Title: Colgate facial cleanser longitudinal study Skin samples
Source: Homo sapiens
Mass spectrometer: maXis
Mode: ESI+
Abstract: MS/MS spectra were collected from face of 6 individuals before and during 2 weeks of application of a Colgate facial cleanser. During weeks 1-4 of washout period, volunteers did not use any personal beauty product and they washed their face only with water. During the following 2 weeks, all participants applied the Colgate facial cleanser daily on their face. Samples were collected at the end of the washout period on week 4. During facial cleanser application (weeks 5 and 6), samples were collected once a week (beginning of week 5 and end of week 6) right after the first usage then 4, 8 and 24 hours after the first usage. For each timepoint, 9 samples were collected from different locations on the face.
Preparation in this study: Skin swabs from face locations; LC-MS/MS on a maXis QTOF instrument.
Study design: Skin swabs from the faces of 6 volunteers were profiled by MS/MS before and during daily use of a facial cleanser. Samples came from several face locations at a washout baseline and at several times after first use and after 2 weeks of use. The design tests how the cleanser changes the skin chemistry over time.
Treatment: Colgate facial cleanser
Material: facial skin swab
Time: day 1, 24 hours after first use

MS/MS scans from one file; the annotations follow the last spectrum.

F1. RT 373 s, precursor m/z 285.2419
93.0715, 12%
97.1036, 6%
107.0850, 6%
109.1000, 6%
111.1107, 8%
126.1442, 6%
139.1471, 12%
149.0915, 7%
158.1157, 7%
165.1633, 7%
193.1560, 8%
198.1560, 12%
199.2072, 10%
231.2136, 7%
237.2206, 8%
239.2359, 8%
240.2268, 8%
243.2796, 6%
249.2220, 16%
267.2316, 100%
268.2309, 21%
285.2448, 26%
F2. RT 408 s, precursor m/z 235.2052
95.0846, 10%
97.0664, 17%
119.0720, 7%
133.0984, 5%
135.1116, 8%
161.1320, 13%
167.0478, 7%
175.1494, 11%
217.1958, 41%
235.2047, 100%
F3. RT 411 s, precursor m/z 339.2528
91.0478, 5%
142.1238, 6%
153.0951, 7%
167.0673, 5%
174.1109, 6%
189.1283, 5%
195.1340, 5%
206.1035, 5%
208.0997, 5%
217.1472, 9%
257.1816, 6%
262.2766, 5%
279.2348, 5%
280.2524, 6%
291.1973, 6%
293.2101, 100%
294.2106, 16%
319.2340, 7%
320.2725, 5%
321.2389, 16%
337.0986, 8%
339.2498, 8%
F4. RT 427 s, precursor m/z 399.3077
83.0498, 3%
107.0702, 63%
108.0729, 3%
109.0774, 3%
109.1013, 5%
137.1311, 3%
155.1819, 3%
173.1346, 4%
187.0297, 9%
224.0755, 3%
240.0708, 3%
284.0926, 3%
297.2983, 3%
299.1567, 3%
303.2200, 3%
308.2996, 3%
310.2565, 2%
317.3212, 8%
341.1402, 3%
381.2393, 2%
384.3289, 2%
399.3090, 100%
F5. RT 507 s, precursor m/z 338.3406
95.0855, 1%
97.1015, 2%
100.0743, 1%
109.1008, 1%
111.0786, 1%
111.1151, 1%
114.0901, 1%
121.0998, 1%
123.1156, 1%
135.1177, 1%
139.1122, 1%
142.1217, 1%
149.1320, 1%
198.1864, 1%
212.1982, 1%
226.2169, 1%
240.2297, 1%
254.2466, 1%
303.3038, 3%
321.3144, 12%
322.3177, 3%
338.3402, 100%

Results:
F1 (285.2419): The ion is C17H33O3+. (p = 0.98).
Peak formulas, by exact mass: m/z 285.2448 precursor; m/z 267.2316 C17H31O2+ (H2O lost); m/z 249.2220 C17H29O+ (2 H2O lost); m/z 239.2359 C16H31O+ (CH2O2 lost); m/z 237.2206 C16H29O+ (CH4O2 lost); m/z 165.1633 C12H21+; m/z 139.1471 C10H19+; m/z 109.1000 C8H13+; m/z 107.0850 C8H11+
F2 (235.2052): The ion is C16H27O+.
Candidates for C16H26O [M+H]+, with the chance of each: CCCC1OC2CCCCC2C2=CCCCC21: 9%; CC(C)C1OC2CCCCC2C2=CCCCC21: 9%; CC1CC2C3=CCCC(C)(C)C3CCC2(C)O1: 6%; none of these: 76%
Peak formulas, by exact mass: m/z 235.2047 precursor; m/z 217.1958 C16H25+ (H2O lost); m/z 161.1320 C12H17+ (C4H10O lost); m/z 95.0846 C7H11+
F3 (339.2528): The ion is C20H35O4+. (p = 0.99).
Peak formulas, by exact mass: m/z 339.2498 precursor; m/z 293.2101 C18H29O3+ (C2H6O lost); m/z 291.1973 C18H27O3+ (C2H8O lost)
F4 (399.3077): C21H44NaO5+; most likely C21H44O5 as [M+Na]+. No structure assigned. Another ion of the same compound would help confirm this. (p = 0.90).
Peak formulas, by exact mass: m/z 399.3090 precursor; m/z 109.1013 C8H13+; m/z 107.0702 C4H11O3+; m/z 83.0498 C5H7O+
F5 (338.3406): The ion is C22H44NO+. Class: Fatty Acyls. (p = 1.00).
Peak formulas, by exact mass: m/z 338.3402 precursor; m/z 321.3144 C22H41O+ (NH3 lost); m/z 303.3038 C22H39+ (H2O + NH3 lost); m/z 254.2466 C16H32NO+ (C6H12 lost); m/z 226.2169 C14H28NO+; m/z 198.1864 C12H24NO+; m/z 149.1320 C11H17+; m/z 142.1217 C8H16NO+; m/z 139.1122 C9H15O+; m/z 135.1177 C10H15+; m/z 123.1156 C9H15+; m/z 121.0998 C9H13+; m/z 114.0901 C6H12NO+; m/z 109.1008 C8H13+; m/z 100.0743 C5H10NO+; m/z 97.1015 C7H13+; m/z 95.0855 C7H11+
